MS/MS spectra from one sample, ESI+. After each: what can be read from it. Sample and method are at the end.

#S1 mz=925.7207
(95.085 22) [C7H11+]; (351.229 68);
(575.503 125); (576.507 33);
(597.485 130); (598.489 33);
(623.503 64); (624.506 19);
(645.485 153); (646.488 47);
(647.503 60); (669.485 172) [C43H66NaO4+];
(670.489 52); (925.724 1000) [C59H98NaO6+ (precursor)]
Call: Ion C59H98NaO6+, likely [M+Na]+ of C59H98O6; structure open. Likely class: Glycerolipids. Observed at 4166 s.

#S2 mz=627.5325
(93.070 281) [C7H9+]; (95.085 1000) [C7H11+];
(107.085 245) [C8H11+]; (109.101 631) [C8H13+];
(121.101 377) [C9H13+]; (123.117 420) [C9H15+];
(133.101 192) [C10H13+]; (135.117 274) [C10H15+];
(137.132 223) [C10H17+]; (147.117 166) [C11H15+];
(161.132 179) [C12H17+]; (263.237 200) [C18H31O+];
(291.268 258) [C20H35O+]; (627.534 959) [C41H71O4+ (precursor)]
Call: Ion C41H71O4+, likely [M+H-H2O]+ of C41H72O5; structure open. Observed at 3911 s.

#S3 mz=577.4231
(95.085 297) [C7H11+]; (96.089 76);
(97.101 79) [C7H13+]; (109.101 230) [C8H13+];
(121.101 104) [C9H13+]; (123.117 148) [C9H15+];
(135.117 108) [C10H15+]; (137.132 66) [C10H17+];
(149.132 87) [C11H17+]; (163.148 48) [C12H19+];
(175.148 52) [C13H19+]; (197.081 1000) [C10H13O4+];
(239.237 56) [C16H31O+]; (577.425 696) [C38H57O4+ (precursor)]
Call: Ion formula C38H57O4+; adduct and structure open. Likely class: Prenol lipids. Observed at 4162 s.

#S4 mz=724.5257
(95.085 89) [C7H11+]; (105.070 82) [C8H9+];
(107.085 78) [C8H11+]; (119.085 140) [C9H11+];
(121.101 93) [C9H13+]; (129.054 110) [C6H9O3+];
(131.085 67) [C10H11+]; (133.101 99) [C10H13+];
(203.179 196) [C15H23+]; (266.284 226) [C18H36N+];
(269.227 89) [C20H29+]; (361.273 1000) [C23H37O3+];
(364.261 369); (706.706 153)
Call: Ion formula C41H75NO7P+; adduct and structure open. Observed at 4072 s.

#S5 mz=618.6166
(252.269 145) [C17H34N+]; (264.269 1000) [C18H34N+];
(265.272 117); (278.284 20);
(282.279 235) [C18H36NO+]; (283.282 28);
(354.373 30)
Call: Cer 18:1;O2/23:0, C41H81NO3, [M+H-H2O]+; ceramide by its class-specific fragments. Observed at 3873 s.

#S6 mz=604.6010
(252.268 131) [C17H34N+]; (264.268 1000) [C18H34N+];
(282.279 208) [C18H36NO+]; (340.358 25)
Call: Level 3: Cer 18:1;O2/22:0 | C40H79NO3 | [M+H-H2O]+. Observed at 3817 s.

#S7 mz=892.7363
(91.054 154) [C7H7+]; (93.069 148) [C7H9+];
(95.085 320) [C7H11+]; (109.101 214) [C8H13+];
(119.085 159) [C9H11+]; (121.101 167) [C9H13+];
(123.117 134) [C9H15+]; (131.085 156) [C10H11+];
(133.101 147) [C10H13+]; (135.117 129) [C10H15+];
(184.073 253); (547.471 1000) [C35H63O4+];
(595.471 253) [C39H63O4+]; (647.502 217) [C43H67O4+]
Call: [M+NH4]+ of TG 54:8, C57H94O6 (rule-based lipid annotation). Observed at 4107 s.

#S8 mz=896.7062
(93.069 460) [C7H9+]; (95.085 996) [C7H11+];
(107.085 422) [C8H11+]; (109.101 565) [C8H13+];
(119.085 462) [C9H11+]; (121.101 838) [C9H13+];
(123.117 453) [C9H15+]; (135.117 566) [C10H15+];
(147.117 387) [C11H15+]; (149.132 552) [C11H17+];
(184.073 1000) [C5H15NO4P+]; (574.491 798) [C33H69NO4P+];
(575.493 714); (599.496 427)
Call: PC 44:3, C52H98NO8P, [M+H]+; phosphatidylcholine by its class-specific fragments. Observed at 4132 s.

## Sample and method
Sample origin: Papio anubis
MS platform: LTQ Orbitrap Velos (Thermo Scientific)
Run details: material: fetal cardiac tissue
Project: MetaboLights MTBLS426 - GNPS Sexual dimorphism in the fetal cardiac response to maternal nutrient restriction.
